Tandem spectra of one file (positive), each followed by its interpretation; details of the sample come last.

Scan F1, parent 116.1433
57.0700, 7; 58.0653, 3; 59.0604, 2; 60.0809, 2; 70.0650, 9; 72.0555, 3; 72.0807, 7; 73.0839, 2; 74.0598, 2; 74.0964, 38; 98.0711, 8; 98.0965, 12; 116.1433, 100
Fragment formulas: 74.0964 C4H12N+, 72.0807 C4H10N+, 57.0700 C4H9+. Likely formula C7H17N ([M+H]+, ion C7H18N+). Class: Organonitrogen compounds. Confidence 0.95. Retention 568 s.
Candidates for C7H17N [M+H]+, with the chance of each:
  N,N-diethylpropan-2-amine, CCN(CC)C(C)C, p=0.10
  CCCN(CC)CC, p=0.06
  something else, p=0.84

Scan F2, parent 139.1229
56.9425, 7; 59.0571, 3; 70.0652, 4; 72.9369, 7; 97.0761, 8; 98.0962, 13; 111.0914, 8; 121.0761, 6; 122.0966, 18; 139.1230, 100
Assigned ions: 122.0966 C8H12N+, 98.0962 C6H12N+, 97.0761 C5H9N2+. Ion formula C8H15N2+; adduct and structure open. Confidence 0.96. Retention 570 s.

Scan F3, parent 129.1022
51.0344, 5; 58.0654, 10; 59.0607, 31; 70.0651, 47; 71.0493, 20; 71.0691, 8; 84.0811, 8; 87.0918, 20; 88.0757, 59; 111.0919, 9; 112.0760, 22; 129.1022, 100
Peaks explained: 112.0760 C6H10NO+, 88.0757 C4H10NO+, 87.0918 C4H11N2+, 71.0493 C4H7O+, 70.0651 C4H8N+, 59.0607 C2H7N2+. Ion formula C6H13N2O+; adduct and structure open. Confidence 1.00. Retention 571 s.

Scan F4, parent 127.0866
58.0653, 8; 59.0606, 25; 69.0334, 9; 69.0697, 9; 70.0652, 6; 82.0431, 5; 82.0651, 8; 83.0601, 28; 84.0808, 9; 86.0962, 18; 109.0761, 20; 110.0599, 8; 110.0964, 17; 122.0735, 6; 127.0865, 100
Assigned ions: 109.0761 C6H9N2+, 84.0808 C5H10N+, 83.0601 C4H7N2+, 69.0697 C5H9+, 69.0334 C4H5O+, 59.0606 C2H7N2+. Ion formula C6H11N2O+; adduct and structure open. Confidence 0.99. Retention 571 s.

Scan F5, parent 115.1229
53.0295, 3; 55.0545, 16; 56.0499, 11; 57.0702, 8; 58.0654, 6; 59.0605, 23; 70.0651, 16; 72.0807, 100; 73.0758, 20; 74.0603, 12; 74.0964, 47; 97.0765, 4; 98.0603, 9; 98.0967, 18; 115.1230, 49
Fragment formulas: 98.0967 C6H12N+, 74.0964 C4H12N+, 73.0758 C3H9N2+, 72.0807 C4H10N+, 59.0605 C2H7N2+, 55.0545 C4H7+. Ion formula C6H15N2+; adduct and structure open. Confidence 1.00. Retention 572 s.

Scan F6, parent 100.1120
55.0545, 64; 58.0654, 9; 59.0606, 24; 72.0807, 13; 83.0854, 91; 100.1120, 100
Fragment formulas: 83.0854 C6H11+, 72.0807 C4H10N+, 55.0545 C4H7+. Ion formula C6H14N+; adduct and structure open. Class: Organonitrogen compounds. May be an in-source fragment. Confidence 1.00. Retention 572 s.

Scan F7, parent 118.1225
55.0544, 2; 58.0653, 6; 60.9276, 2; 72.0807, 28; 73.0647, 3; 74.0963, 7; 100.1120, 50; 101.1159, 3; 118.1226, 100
Assigned ions: 100.1120 C6H14N+, 74.0963 C4H12N+, 72.0807 C4H10N+, 58.0653 C3H8N+. Likely formula C6H15NO ([M+H]+, ion C6H16NO+). Confidence 0.98. Retention 572 s.
Candidates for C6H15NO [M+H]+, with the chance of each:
  N,N-Diethylethanolamine, CCN(CC)CCO, p=0.38
  3-(ethylamino)butan-2-ol, CCNC(C)C(C)O, p=0.07
  something else, p=0.55

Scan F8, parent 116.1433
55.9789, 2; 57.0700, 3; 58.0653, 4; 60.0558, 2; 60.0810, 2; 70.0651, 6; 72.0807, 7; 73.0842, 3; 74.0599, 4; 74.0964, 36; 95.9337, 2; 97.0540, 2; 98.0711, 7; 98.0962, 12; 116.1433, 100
Assigned ions: 74.0964 C4H12N+, 72.0807 C4H10N+, 58.0653 C3H8N+, 57.0700 C4H9+. Likely formula C7H17N ([M+H]+, ion C7H18N+). Class: Organonitrogen compounds. Confidence 0.94. Retention 572 s.
Candidates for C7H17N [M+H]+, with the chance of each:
  N,N-diethylpropan-2-amine, CCN(CC)C(C)C, p=0.10
  CCCN(CC)CC, p=0.06
  something else, p=0.84

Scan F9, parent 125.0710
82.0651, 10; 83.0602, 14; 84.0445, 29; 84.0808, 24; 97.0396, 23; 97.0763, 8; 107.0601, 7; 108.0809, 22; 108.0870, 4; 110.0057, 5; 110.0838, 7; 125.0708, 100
Ion formula C6H9N2O+; adduct and structure open. Confidence 0.97. Retention 573 s.

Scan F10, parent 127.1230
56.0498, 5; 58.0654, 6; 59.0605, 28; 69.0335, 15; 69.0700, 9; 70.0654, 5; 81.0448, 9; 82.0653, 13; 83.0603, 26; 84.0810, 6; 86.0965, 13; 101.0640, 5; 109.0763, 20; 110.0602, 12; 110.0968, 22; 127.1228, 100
Assigned ions: 110.0968 C7H12N+, 86.0965 C5H12N+, 83.0603 C4H7N2+, 82.0653 C5H8N+, 69.0700 C5H9+, 59.0605 C2H7N2+. Ion formula C7H15N2+; adduct and structure open. Confidence 1.00. Retention 573 s.

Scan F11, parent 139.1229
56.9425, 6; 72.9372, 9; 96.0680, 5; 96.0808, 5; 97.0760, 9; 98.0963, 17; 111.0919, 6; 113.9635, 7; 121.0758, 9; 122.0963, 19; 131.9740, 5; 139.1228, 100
Peaks explained: 122.0963 C8H12N+, 98.0963 C6H12N+, 97.0760 C5H9N2+. Ion formula C8H15N2+; adduct and structure open. Confidence 1.00. Retention 574 s.

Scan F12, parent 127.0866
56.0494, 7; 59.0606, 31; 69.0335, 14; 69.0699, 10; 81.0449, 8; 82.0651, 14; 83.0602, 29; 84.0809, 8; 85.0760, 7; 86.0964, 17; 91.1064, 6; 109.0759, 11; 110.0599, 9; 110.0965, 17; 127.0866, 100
Main product ions: 83.0602 C4H7N2+, 69.0335 C4H5O+, 59.0606 C2H7N2+. Ion formula C6H11N2O+; adduct and structure open. Confidence 0.99. Retention 575 s.

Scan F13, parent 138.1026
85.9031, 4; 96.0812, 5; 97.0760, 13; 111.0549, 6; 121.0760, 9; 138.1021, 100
Assigned ions: 121.0760 C7H9N2+, 97.0760 C5H9N2+, 96.0812 C6H10N+. Ion formula C7H12N3+; adduct and structure open. Confidence 0.99. Retention 575 s.

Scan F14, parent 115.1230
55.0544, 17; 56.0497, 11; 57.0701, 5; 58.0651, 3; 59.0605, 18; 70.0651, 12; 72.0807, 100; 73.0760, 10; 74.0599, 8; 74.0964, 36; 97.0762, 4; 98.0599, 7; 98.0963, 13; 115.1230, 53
Fragment formulas: 74.0964 C4H12N+, 72.0807 C4H10N+. Ion formula C6H15N2+; adduct and structure open. Confidence 1.00. Retention 575 s.

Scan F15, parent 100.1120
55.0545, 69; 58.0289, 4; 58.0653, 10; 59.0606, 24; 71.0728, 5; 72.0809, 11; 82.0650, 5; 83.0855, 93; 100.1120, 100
Fragment formulas: 83.0855 C6H11+, 72.0809 C4H10N+, 58.0653 C3H8N+, 55.0545 C4H7+. Ion formula C6H14N+; adduct and structure open. Class: Organonitrogen compounds. May be an in-source fragment. Confidence 1.00. Retention 575 s.

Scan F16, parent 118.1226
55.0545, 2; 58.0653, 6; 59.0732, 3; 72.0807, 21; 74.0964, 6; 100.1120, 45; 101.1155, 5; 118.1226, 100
Fragments: 100.1120 C6H14N+, 74.0964 C4H12N+, 72.0807 C4H10N+, 58.0653 C3H8N+. Likely formula C6H15NO ([M+H]+, ion C6H16NO+). Confidence 0.99. Retention 576 s.
Candidates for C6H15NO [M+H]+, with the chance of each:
  N,N-Diethylethanolamine, CCN(CC)CCO, p=0.38
  3-(ethylamino)butan-2-ol, CCNC(C)C(C)O, p=0.07
  something else, p=0.55

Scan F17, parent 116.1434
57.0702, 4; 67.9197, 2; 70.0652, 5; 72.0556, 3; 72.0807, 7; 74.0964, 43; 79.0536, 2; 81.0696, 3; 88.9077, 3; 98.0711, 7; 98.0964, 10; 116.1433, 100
Peaks explained: 74.0964 C4H12N+, 72.0807 C4H10N+, 57.0702 C4H9+. Likely formula C7H17N ([M+H]+, ion C7H18N+). Class: Organonitrogen compounds. Confidence 0.96. Retention 576 s.
Candidates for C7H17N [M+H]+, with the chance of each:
  N,N-diethylpropan-2-amine, CCN(CC)C(C)C, p=0.10
  CCCN(CC)CC, p=0.06
  something else, p=0.84

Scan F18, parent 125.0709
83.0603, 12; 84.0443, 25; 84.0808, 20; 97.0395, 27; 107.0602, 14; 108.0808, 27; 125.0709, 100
Fragment formulas: 107.0602 C6H7N2+, 97.0395 C4H5N2O+, 84.0443 C4H6NO+, 83.0603 C4H7N2+. Ion formula C6H9N2O+; adduct and structure open. Confidence 0.97. Retention 577 s.

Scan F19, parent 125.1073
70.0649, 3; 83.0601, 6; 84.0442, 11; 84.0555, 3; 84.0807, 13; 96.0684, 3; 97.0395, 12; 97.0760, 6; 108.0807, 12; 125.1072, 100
Peaks explained: 108.0807 C7H10N+, 84.0807 C5H10N+. Ion formula C7H13N2+; adduct and structure open. Confidence 0.97. Retention 578 s.

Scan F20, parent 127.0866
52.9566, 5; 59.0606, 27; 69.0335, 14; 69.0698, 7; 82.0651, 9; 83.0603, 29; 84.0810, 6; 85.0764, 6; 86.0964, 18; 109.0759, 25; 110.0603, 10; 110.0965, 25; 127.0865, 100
Fragments: 109.0759 C6H9N2+, 83.0603 C4H7N2+, 59.0606 C2H7N2+. Ion formula C6H11N2O+; adduct and structure open. Confidence 0.99. Retention 579 s.

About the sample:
Organism or sample type: Mus musculus
Instrument: Q Exactive
Preparation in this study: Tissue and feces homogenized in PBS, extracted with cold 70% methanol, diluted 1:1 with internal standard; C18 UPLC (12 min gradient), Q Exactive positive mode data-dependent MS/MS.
Sample: genotype: Baat knockout; material: liver; extract: 70% methanol
Study: BAAT knockout mouse metabolome
Tags: Mouse, bile acid, BAAT
